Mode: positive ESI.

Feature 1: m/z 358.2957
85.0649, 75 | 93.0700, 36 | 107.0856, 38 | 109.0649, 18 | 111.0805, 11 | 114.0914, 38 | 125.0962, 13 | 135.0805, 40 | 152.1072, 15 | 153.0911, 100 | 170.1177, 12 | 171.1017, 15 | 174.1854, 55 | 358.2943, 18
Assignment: Formula only (level 4): ion C20H40NO4+; adduct uncertain. Elutes at 6.6 min.
Fragment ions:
358.2943 precursor
174.1854 C10H24NO+
171.1017 C9H15O3+
170.1177 C9H16NO2+
153.0911 C9H13O2+
152.1072 C9H14NO+
135.0805 C9H11O+
125.0962 C8H13O+
111.0805 C7H11O+
109.0649 C7H9O+
107.0856 C8H11+
93.0700 C7H9+
85.0649 C5H9O+

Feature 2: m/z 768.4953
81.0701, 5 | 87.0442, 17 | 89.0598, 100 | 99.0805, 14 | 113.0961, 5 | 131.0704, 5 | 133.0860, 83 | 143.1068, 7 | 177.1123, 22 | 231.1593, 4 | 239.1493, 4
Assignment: C34H74NO17+; most likely C34H70O17 as [M+NH4]+. No structure assigned. Likely class: Organooxygen compounds. Estimated probability 0.92. Elutes at 6.0 min.
Possible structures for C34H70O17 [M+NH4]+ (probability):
CCC(CO)(COCCOCCOCCOCCOCCOCCOCCO)COCCOCCOCCOCCOCCOCCOCCO (in silico): 7%
CCC(COCCOCCOCCOCCO)(COCCOCCOCCOCCOCCO)COCCOCCOCCOCCOCCO (in silico): 4%
not listed: 89%
Fragment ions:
239.1493 C10H23O6+
231.1593 C12H23O4+
177.1123 C8H17O4+
143.1068 C8H15O2+
133.0860 C6H13O3+
131.0704 C6H11O3+
113.0961 C7H13O+
99.0805 C6H11O+
89.0598 C4H9O2+
87.0442 C4H7O2+
81.0701 C6H9+

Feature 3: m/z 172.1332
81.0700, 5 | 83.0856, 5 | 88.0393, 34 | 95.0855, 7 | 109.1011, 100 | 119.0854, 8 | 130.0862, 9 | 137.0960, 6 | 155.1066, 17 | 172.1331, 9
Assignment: Composition C9H18NO2+; not identified further. Estimated probability 1.00. Elutes at 5.8 min.
Fragment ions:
172.1331 precursor
155.1066 C9H15O2+ (NH3 lost)
137.0960 C9H13O+ (H2O + NH3 lost)
119.0854 C9H11+ (2 H2O + NH3 lost)
109.1011 C8H13+ (CH5NO2 lost)
95.0855 C7H11+ (C2H7NO2 lost)
83.0856 C6H11+ (C3H7NO2 lost)
81.0700 C6H9+ (C3H9NO2 lost)

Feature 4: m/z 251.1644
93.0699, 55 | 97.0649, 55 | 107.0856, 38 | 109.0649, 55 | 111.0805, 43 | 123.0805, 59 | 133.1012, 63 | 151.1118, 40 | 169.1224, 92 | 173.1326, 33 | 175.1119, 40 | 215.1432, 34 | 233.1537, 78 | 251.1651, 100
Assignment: Composition C15H23O3+; not identified further. Estimated probability 1.00. Elutes at 6.5 min.
Fragment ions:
251.1651 precursor
233.1537 C15H21O2+ (H2O lost)
215.1432 C15H19O+ (2 H2O lost)
175.1119 C12H15O+ (C3H8O2 lost)
173.1326 C13H17+ (C2H6O3 lost)
169.1224 C10H17O2+ (C5H6O lost)
151.1118 C10H15O+
133.1012 C10H13+
123.0805 C8H11O+
111.0805 C7H11O+
109.0649 C7H9O+
107.0856 C8H11+
97.0649 C6H9O+
93.0699 C7H9+

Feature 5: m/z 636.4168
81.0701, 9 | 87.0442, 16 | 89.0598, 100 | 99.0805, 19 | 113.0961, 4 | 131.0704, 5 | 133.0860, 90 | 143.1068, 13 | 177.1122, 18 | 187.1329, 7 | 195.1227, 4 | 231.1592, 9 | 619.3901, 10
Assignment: C28H62NO14+; most likely C28H58O14 as [M+NH4]+. No structure assigned. Estimated probability 0.99. Elutes at 5.7 min.
Fragment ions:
619.3901 C28H59O14+ (NH3 lost)
231.1592 C12H23O4+
195.1227 C8H19O5+
187.1329 C10H19O3+
177.1122 C8H17O4+
143.1068 C8H15O2+
133.0860 C6H13O3+
131.0704 C6H11O3+
113.0961 C7H13O+
99.0805 C6H11O+
89.0598 C4H9O2+
87.0442 C4H7O2+
81.0701 C6H9+

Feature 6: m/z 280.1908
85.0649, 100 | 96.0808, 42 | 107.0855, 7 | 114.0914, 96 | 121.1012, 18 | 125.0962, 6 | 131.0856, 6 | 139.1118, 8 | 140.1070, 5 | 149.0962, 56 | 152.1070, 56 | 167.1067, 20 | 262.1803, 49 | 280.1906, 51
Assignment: Composition C16H26NO3+; not identified further. Estimated probability 0.99. Elutes at 5.8 min.
Fragment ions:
280.1906 precursor
262.1803 C16H24NO2+ (H2O lost)
167.1067 C10H15O2+
152.1070 C9H14NO+
149.0962 C10H13O+
140.1070 C8H14NO+
139.1118 C9H15O+
131.0856 C10H11+
125.0962 C8H13O+
121.1012 C9H13+
114.0914 C6H12NO+
107.0855 C8H11+
96.0808 C6H10N+
85.0649 C5H9O+

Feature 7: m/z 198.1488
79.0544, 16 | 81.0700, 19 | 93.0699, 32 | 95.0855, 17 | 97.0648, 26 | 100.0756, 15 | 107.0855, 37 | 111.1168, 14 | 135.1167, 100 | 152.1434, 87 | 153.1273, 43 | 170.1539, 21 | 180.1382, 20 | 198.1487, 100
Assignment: Composition C11H20NO2+; not identified further. Estimated probability 1.00. Elutes at 5.8 min.
Fragment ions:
198.1487 precursor
180.1382 C11H18NO+ (H2O lost)
170.1539 C10H20NO+ (CO lost)
153.1273 C10H17O+ (CH3NO lost)
152.1434 C10H18N+ (CH2O2 lost)
135.1167 C10H15+ (CH5NO2 lost)
111.1168 C8H15+ (C3H5NO2 lost)
107.0855 C8H11+ (C3H9NO2 lost)
100.0756 C5H10NO+ (C6H10O lost)
97.0648 C6H9O+
95.0855 C7H11+
93.0699 C7H9+
81.0700 C6H9+
79.0544 C6H7+

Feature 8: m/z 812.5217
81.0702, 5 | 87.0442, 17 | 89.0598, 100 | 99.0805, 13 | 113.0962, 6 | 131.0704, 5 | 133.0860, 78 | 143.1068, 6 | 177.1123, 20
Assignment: C36H78NO18+; most likely C36H74O18 as [M+NH4]+. No structure assigned. Likely class: Organooxygen compounds. Estimated probability 0.91. Elutes at 6.1 min.
Possible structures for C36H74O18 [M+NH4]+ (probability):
CCC(COCCOCCOCCOCCOCCO)(COCCOCCOCCOCCOCCO)COCCOCCOCCOCCOCCO: 30%
CCC(COCCOCCOCCOCCO)(COCCOCCOCCOCCO)COCCOCCOCCOCCOCCOCCOCCO (in silico): 5%
CCC(CO)(COCCOCCOCCOCCOCCOCCOCCO)COCCOCCOCCOCCOCCOCCOCCOCCO (in silico): 4%
not listed: 61%
Fragment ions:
177.1123 C8H17O4+
143.1068 C8H15O2+
133.0860 C6H13O3+
131.0704 C6H11O3+
113.0962 C7H13O+
99.0805 C6H11O+
89.0598 C4H9O2+
87.0442 C4H7O2+
81.0702 C6H9+

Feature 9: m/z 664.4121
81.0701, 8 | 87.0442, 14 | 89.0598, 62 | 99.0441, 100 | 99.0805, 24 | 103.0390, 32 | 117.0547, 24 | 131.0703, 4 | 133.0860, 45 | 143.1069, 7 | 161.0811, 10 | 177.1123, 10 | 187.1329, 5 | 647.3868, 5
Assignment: C29H62NO15+; most likely C29H58O15 as [M+NH4]+. No structure assigned. Estimated probability 0.96. Elutes at 5.8 min.
Fragment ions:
647.3868 C29H59O15+ (NH3 lost)
187.1329 C10H19O3+
177.1123 C8H17O4+
161.0811 C7H13O4+
143.1069 C8H15O2+
133.0860 C6H13O3+
131.0703 C6H11O3+
117.0547 C5H9O3+
103.0390 C4H7O3+
99.0805 C6H11O+
99.0441 C5H7O2+
89.0598 C4H9O2+
87.0442 C4H7O2+
81.0701 C6H9+

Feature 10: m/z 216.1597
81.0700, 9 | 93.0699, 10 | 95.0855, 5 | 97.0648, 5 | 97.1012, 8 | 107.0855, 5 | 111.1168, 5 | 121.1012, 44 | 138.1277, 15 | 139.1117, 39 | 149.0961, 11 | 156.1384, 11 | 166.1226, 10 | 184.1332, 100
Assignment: C11H22NO3+; most likely C11H21NO3 as [M+H]+. No structure assigned. Likely class: Fatty Acyls. Estimated probability 1.00. Elutes at 6.6 min.
Fragment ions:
184.1332 C10H18NO2+ (CH4O lost)
166.1226 C10H16NO+ (CH6O2 lost)
156.1384 C9H18NO+ (C2H4O2 lost)
149.0961 C10H13O+ (CH9NO2 lost)
139.1117 C9H15O+ (C2H7NO2 lost)
138.1277 C9H16N+ (C2H6O3 lost)
121.1012 C9H13+ (C2H9NO3 lost)
111.1168 C8H15+
107.0855 C8H11+
97.1012 C7H13+
97.0648 C6H9O+
95.0855 C7H11+
93.0699 C7H9+
81.0700 C6H9+

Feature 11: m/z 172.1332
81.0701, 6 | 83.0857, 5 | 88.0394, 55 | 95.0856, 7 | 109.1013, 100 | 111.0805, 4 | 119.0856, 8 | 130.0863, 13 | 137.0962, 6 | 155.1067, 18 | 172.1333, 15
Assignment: Composition C9H18NO2+; not identified further. Estimated probability 0.99. Elutes at 5.9 min.
Fragment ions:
172.1333 precursor
155.1067 C9H15O2+ (NH3 lost)
137.0962 C9H13O+ (H2O + NH3 lost)
130.0863 C6H12NO2+ (C3H6 lost)
119.0856 C9H11+ (2 H2O + NH3 lost)
111.0805 C7H11O+ (C2H7NO lost)
109.1013 C8H13+ (CH5NO2 lost)
95.0856 C7H11+ (C2H7NO2 lost)
88.0394 C3H6NO2+ (C6H12 lost)
83.0857 C6H11+ (C3H7NO2 lost)
81.0701 C6H9+ (C3H9NO2 lost)

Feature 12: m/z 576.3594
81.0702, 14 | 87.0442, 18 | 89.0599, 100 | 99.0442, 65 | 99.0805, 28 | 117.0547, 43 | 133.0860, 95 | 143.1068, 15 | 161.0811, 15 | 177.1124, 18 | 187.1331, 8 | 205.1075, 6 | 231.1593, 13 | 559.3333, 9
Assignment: C25H54NO13+; most likely C25H50O13 as [M+NH4]+. No structure assigned. Estimated probability 0.99. Elutes at 5.7 min.
Fragment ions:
559.3333 C25H51O13+ (NH3 lost)
231.1593 C12H23O4+
205.1075 C9H17O5+
187.1331 C10H19O3+
177.1124 C8H17O4+
161.0811 C7H13O4+
143.1068 C8H15O2+
133.0860 C6H13O3+
117.0547 C5H9O3+
99.0805 C6H11O+
99.0442 C5H7O2+
89.0599 C4H9O2+
87.0442 C4H7O2+
81.0702 C6H9+

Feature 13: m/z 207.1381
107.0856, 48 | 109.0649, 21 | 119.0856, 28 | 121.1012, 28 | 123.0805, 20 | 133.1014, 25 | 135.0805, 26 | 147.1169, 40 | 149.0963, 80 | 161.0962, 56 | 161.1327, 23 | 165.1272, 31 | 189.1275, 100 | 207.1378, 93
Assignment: Composition C13H19O2+; not identified further. Estimated probability 1.00. Elutes at 6.5 min.
Fragment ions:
207.1378 precursor
189.1275 C13H17O+ (H2O lost)
165.1272 C11H17O+ (C2H2O lost)
161.1327 C12H17+ (CH2O2 lost)
161.0962 C11H13O+ (C2H6O lost)
149.0963 C10H13O+ (C3H6O lost)
147.1169 C11H15+ (C2H4O2 lost)
135.0805 C9H11O+ (C4H8O lost)
133.1014 C10H13+ (C3H6O2 lost)
123.0805 C8H11O+ (C5H8O lost)
121.1012 C9H13+ (C4H6O2 lost)
119.0856 C9H11+ (C4H8O2 lost)
109.0649 C7H9O+ (C6H10O lost)
107.0856 C8H11+

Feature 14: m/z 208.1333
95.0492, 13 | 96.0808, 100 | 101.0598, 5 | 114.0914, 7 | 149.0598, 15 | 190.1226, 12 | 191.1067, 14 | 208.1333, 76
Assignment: Composition C12H18NO2+; not identified further. Estimated probability 1.00. Elutes at 5.7 min.
Fragment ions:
208.1333 precursor
191.1067 C12H15O2+ (NH3 lost)
190.1226 C12H16NO+ (H2O lost)
149.0598 C9H9O2+ (C3H9N lost)
114.0914 C6H12NO+ (C6H6O lost)
101.0598 C5H9O2+
96.0808 C6H10N+
95.0492 C6H7O+

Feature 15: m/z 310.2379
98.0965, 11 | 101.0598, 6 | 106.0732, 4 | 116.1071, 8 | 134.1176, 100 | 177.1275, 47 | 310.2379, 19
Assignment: C18H32NO3+; most likely C18H31NO3 as [M+H]+. No structure assigned. Likely class: Benzene and substituted derivatives. Estimated probability 0.95. Elutes at 6.4 min.
Fragment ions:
310.2379 precursor
177.1275 C12H17O+
134.1176 C6H16NO2+
116.1071 C6H14NO+
101.0598 C5H9O2+
98.0965 C6H12N+

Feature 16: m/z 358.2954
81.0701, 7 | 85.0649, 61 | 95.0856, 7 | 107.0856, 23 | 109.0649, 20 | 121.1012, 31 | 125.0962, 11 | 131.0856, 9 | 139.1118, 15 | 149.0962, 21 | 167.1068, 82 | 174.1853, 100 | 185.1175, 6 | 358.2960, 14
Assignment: Level 4: C20H40NO4+. Elutes at 5.7 min.
Fragment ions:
358.2960 precursor
185.1175 C10H17O3+
174.1853 C10H24NO+
167.1068 C10H15O2+
149.0962 C10H13O+
139.1118 C9H15O+
131.0856 C10H11+
125.0962 C8H13O+
121.1012 C9H13+
109.0649 C7H9O+
107.0856 C8H11+
95.0856 C7H11+
85.0649 C5H9O+
81.0701 C6H9+

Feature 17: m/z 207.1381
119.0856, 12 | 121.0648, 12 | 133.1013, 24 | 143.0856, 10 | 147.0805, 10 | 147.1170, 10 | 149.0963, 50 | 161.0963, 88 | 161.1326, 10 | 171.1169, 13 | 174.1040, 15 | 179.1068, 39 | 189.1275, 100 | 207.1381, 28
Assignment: Composition C13H19O2+; not identified further. Estimated probability 1.00. Elutes at 6.4 min.
Fragment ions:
207.1381 precursor
189.1275 C13H17O+ (H2O lost)
179.1068 C11H15O2+ (C2H4 lost)
174.1040 C12H14O+•
171.1169 C13H15+ (2 H2O lost)
161.1326 C12H17+ (CH2O2 lost)
161.0963 C11H13O+ (C2H6O lost)
149.0963 C10H13O+ (C3H6O lost)
147.1170 C11H15+ (C2H4O2 lost)
147.0805 C10H11O+ (C3H8O lost)
143.0856 C11H11+ (C2H8O2 lost)
133.1013 C10H13+ (C3H6O2 lost)
121.0648 C8H9O+ (C5H10O lost)
119.0856 C9H11+ (C4H8O2 lost)

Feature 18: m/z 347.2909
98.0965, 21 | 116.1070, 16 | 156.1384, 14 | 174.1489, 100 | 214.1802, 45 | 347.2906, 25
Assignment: Composition C18H39N2O4+; not identified further. Estimated probability 0.92. Elutes at 6.6 min.
Fragment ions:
347.2906 precursor
214.1802 C12H24NO2+
174.1489 C9H20NO2+
156.1384 C9H18NO+
116.1070 C6H14NO+
98.0965 C6H12N+

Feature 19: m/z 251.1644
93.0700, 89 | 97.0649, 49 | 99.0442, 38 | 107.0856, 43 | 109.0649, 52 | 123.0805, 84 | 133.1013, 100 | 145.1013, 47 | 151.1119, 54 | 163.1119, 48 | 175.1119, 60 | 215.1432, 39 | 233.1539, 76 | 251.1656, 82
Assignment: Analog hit: Dihydroartemisinin | CC1CCC2C(C)C(O)OC3OC4(C)CCC1C32OO4 | [M+H-2H2O]+ | delta +2.0157 | +H2. That gives C15H23O3+. Treat the relationship as a lead only. Elutes at 6.3 min.
Fragment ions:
251.1656 precursor
233.1539 C15H21O2+ (H2O lost)
215.1432 C15H19O+ (2 H2O lost)
175.1119 C12H15O+ (C3H8O2 lost)
163.1119 C11H15O+ (C4H8O2 lost)
151.1119 C10H15O+
145.1013 C11H13+
133.1013 C10H13+
123.0805 C8H11O+
109.0649 C7H9O+
107.0856 C8H11+
97.0649 C6H9O+
93.0700 C7H9+

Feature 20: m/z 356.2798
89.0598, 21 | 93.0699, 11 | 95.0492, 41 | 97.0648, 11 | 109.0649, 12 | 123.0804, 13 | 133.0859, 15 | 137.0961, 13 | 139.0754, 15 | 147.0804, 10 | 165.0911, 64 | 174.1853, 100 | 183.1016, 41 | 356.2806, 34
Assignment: Ion formula probably C20H38NO4+. Estimated probability 0.66. Elutes at 5.8 min.
Fragment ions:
356.2806 precursor
183.1016 C10H15O3+
174.1853 C10H24NO+
165.0911 C10H13O2+
147.0804 C10H11O+
139.0754 C8H11O2+
137.0961 C9H13O+
123.0804 C8H11O+
109.0649 C7H9O+
97.0648 C6H9O+
95.0492 C6H7O+
93.0699 C7H9+

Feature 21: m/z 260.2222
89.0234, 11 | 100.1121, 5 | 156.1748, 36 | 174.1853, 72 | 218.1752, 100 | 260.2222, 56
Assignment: C14H30NO3+; most likely C14H29NO3 as [M+H]+. No structure assigned. Estimated probability 0.88. Elutes at 6.0 min.
Fragment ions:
260.2222 precursor
218.1752 C11H24NO3+ (C3H6 lost)
174.1853 C10H24NO+ (C4H6O2 lost)
156.1748 C10H22N+
100.1121 C6H14N+
89.0234 C3H5O3+

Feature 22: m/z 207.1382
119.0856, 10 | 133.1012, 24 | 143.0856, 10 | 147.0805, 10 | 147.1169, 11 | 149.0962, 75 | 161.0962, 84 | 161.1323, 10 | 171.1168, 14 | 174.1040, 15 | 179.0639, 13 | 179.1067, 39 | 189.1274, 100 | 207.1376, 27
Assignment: C13H19O2+; most likely C13H18O2 as [M+H]+. No structure assigned. Estimated probability 0.89. Elutes at 6.3 min.
Fragment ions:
207.1376 precursor
189.1274 C13H17O+ (H2O lost)
179.1067 C11H15O2+ (C2H4 lost)
174.1040 C12H14O+•
171.1168 C13H15+ (2 H2O lost)
161.1323 C12H17+ (CH2O2 lost)
161.0962 C11H13O+ (C2H6O lost)
149.0962 C10H13O+ (C3H6O lost)
147.1169 C11H15+ (C2H4O2 lost)
147.0805 C10H11O+ (C3H8O lost)
143.0856 C11H11+ (C2H8O2 lost)
133.1012 C10H13+ (C3H6O2 lost)
119.0856 C9H11+ (C4H8O2 lost)

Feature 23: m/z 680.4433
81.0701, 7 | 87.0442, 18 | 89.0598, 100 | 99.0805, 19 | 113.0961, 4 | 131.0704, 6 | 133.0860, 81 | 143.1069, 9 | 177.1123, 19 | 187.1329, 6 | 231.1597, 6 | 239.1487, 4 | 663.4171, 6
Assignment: C30H66NO15+; most likely C30H62O15 as [M+NH4]+. No structure assigned. Estimated probability 0.98. Elutes at 5.8 min.
Possible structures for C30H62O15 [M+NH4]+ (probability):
CCC(COCCOCCOCCOCCO)(COCCOCCOCCOCCO)COCCOCCOCCOCCO (in silico): 10%
OCCOCCOCCOCCOCCOCCOCCCCOCCOCCOCCOCCOCCOCCOCCO: 4%
not listed: 86%
Fragment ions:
663.4171 C30H63O15+ (NH3 lost)
239.1487 C10H23O6+
231.1597 C12H23O4+
187.1329 C10H19O3+
177.1123 C8H17O4+
143.1069 C8H15O2+
133.0860 C6H13O3+
131.0704 C6H11O3+
113.0961 C7H13O+
99.0805 C6H11O+
89.0598 C4H9O2+
87.0442 C4H7O2+
81.0701 C6H9+

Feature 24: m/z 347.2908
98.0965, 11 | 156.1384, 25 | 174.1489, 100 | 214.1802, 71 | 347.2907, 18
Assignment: Composition C18H39N2O4+; not identified further. Estimated probability 0.92. Elutes at 6.5 min.
Fragment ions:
347.2907 precursor
214.1802 C12H24NO2+
174.1489 C9H20NO2+
156.1384 C9H18NO+
98.0965 C6H12N+

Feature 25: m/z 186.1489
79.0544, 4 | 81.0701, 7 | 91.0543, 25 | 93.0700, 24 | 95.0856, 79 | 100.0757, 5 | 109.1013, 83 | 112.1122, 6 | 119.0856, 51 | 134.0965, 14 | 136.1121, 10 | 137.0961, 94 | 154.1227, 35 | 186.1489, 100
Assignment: Composition C10H20NO2+; not identified further. Estimated probability 1.00. Elutes at 5.9 min.
Fragment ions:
186.1489 precursor
154.1227 C9H16NO+ (CH4O lost)
137.0961 C9H13O+ (CH7NO lost)
136.1121 C9H14N+ (CH6O2 lost)
134.0965 C9H12N+ (CH8O2 lost)
119.0856 C9H11+ (CH9NO2 lost)
112.1122 C7H14N+ (C3H6O2 lost)
109.1013 C8H13+ (C2H7NO2 lost)
100.0757 C5H10NO+ (C5H10O lost)
95.0856 C7H11+ (C3H9NO2 lost)
93.0700 C7H9+ (C3H11NO2 lost)
91.0543 C7H7+ (C3H13NO2 lost)
81.0701 C6H9+
79.0544 C6H7+

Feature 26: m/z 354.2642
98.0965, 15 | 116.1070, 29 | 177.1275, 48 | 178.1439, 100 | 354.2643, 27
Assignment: Composition C20H36NO4+; not identified further. Estimated probability 0.97. Elutes at 6.5 min.
Fragment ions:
354.2643 precursor
178.1439 C8H20NO3+
177.1275 C12H17O+
116.1070 C6H14NO+
98.0965 C6H12N+

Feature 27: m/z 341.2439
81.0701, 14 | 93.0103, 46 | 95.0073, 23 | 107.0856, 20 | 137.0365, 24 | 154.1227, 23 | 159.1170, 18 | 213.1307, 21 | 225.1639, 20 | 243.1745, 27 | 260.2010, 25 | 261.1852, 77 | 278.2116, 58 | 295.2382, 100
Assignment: Composition C18H33N2O4+; not identified further. Estimated probability 0.99. Elutes at 6.5 min.
Fragment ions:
295.2382 C17H31N2O2+ (CH2O2 lost)
278.2116 C17H28NO2+ (CH5NO2 lost)
261.1852 C17H25O2+ (CH8N2O2 lost)
260.2010 C17H26NO+ (CH7NO3 lost)
243.1745 C17H23O+ (CH10N2O3 lost)
225.1639 C17H21+
159.1170 C12H15+
154.1227 C9H16NO+
107.0856 C8H11+
81.0701 C6H9+

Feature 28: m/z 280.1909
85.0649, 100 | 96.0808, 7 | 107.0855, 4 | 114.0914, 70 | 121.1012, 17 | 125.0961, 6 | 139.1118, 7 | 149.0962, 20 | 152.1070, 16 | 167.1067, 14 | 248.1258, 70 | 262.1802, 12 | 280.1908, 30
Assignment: Composition C16H26NO3+; not identified further. Estimated probability 0.99. Elutes at 5.7 min.
Fragment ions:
280.1908 precursor
262.1802 C16H24NO2+ (H2O lost)
167.1067 C10H15O2+
152.1070 C9H14NO+
149.0962 C10H13O+
139.1118 C9H15O+
125.0961 C8H13O+
121.1012 C9H13+
114.0914 C6H12NO+
107.0855 C8H11+
96.0808 C6H10N+
85.0649 C5H9O+

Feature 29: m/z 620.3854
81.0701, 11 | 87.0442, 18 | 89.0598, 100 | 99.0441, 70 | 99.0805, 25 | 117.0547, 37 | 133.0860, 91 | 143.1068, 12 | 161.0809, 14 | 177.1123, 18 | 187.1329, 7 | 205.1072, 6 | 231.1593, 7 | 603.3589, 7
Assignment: C27H58NO14+; most likely C27H54O14 as [M+NH4]+. No structure assigned. Estimated probability 0.97. Elutes at 5.8 min.
Fragment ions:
603.3589 C27H55O14+ (NH3 lost)
231.1593 C12H23O4+
205.1072 C9H17O5+
187.1329 C10H19O3+
177.1123 C8H17O4+
161.0809 C7H13O4+
143.1068 C8H15O2+
133.0860 C6H13O3+
117.0547 C5H9O3+
99.0805 C6H11O+
99.0441 C5H7O2+
89.0598 C4H9O2+
87.0442 C4H7O2+
81.0701 C6H9+

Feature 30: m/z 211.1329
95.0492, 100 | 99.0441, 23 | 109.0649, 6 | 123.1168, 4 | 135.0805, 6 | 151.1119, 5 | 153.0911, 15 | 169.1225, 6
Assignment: Composition C12H19O3+; not identified further. Estimated probability 1.00. Elutes at 5.7 min.
Fragment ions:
169.1225 C10H17O2+ (C2H2O lost)
153.0911 C9H13O2+ (C3H6O lost)
151.1119 C10H15O+ (C2H4O2 lost)
135.0805 C9H11O+ (C3H8O2 lost)
123.1168 C9H15+ (C3H4O3 lost)
109.0649 C7H9O+
99.0441 C5H7O2+
95.0492 C6H7O+

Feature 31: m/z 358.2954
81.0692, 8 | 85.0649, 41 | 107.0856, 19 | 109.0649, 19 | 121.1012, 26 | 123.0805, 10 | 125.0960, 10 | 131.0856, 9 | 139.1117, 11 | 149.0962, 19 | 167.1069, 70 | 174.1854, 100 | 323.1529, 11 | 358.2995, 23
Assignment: Level 4: C20H40NO4+. Elutes at 5.8 min.
Fragment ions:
358.2995 precursor
174.1854 C10H24NO+
167.1069 C10H15O2+
149.0962 C10H13O+
139.1117 C9H15O+
131.0856 C10H11+
125.0960 C8H13O+
123.0805 C8H11O+
121.1012 C9H13+
109.0649 C7H9O+
107.0856 C8H11+
85.0649 C5H9O+
81.0692 C6H9+

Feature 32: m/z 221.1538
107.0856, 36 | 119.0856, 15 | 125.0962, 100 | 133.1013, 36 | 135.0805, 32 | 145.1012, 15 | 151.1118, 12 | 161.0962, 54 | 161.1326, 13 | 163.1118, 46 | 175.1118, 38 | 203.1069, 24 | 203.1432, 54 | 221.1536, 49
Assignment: Composition C14H21O2+; not identified further. Estimated probability 1.00. Elutes at 6.6 min.
Fragment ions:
221.1536 precursor
203.1432 C14H19O+ (H2O lost)
175.1118 C12H15O+ (C2H6O lost)
163.1118 C11H15O+ (C3H6O lost)
161.1326 C12H17+ (C2H4O2 lost)
161.0962 C11H13O+ (C3H8O lost)
151.1118 C10H15O+ (C4H6O lost)
145.1012 C11H13+ (C3H8O2 lost)
135.0805 C9H11O+ (C5H10O lost)
133.1013 C10H13+ (C4H8O2 lost)
125.0962 C8H13O+ (C6H8O lost)
119.0856 C9H11+
107.0856 C8H11+

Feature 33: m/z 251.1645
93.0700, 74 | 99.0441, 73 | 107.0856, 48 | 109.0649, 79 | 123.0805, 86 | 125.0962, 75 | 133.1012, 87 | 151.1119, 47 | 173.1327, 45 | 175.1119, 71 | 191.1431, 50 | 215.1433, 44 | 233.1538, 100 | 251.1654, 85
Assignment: C15H23O3+; most likely C15H22O3 as [M+H]+. No structure assigned. Estimated probability 0.79. Elutes at 6.4 min.
Fragment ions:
251.1654 precursor
233.1538 C15H21O2+ (H2O lost)
215.1433 C15H19O+ (2 H2O lost)
191.1431 C13H19O+ (C2H4O2 lost)
175.1119 C12H15O+ (C3H8O2 lost)
173.1327 C13H17+ (C2H6O3 lost)
151.1119 C10H15O+
133.1012 C10H13+
125.0962 C8H13O+
123.0805 C8H11O+
109.0649 C7H9O+
107.0856 C8H11+
99.0441 C5H7O2+
93.0700 C7H9+

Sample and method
Source given for the study: environmental samples
MS platform: Q Exactive
Study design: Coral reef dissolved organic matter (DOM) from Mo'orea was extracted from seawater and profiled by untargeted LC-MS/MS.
Material: seawater DOM (PPL extract)
Method: Q Exactive LC-MS/MS, PPL extract
Setting: coral reef, Mo'orea
Title: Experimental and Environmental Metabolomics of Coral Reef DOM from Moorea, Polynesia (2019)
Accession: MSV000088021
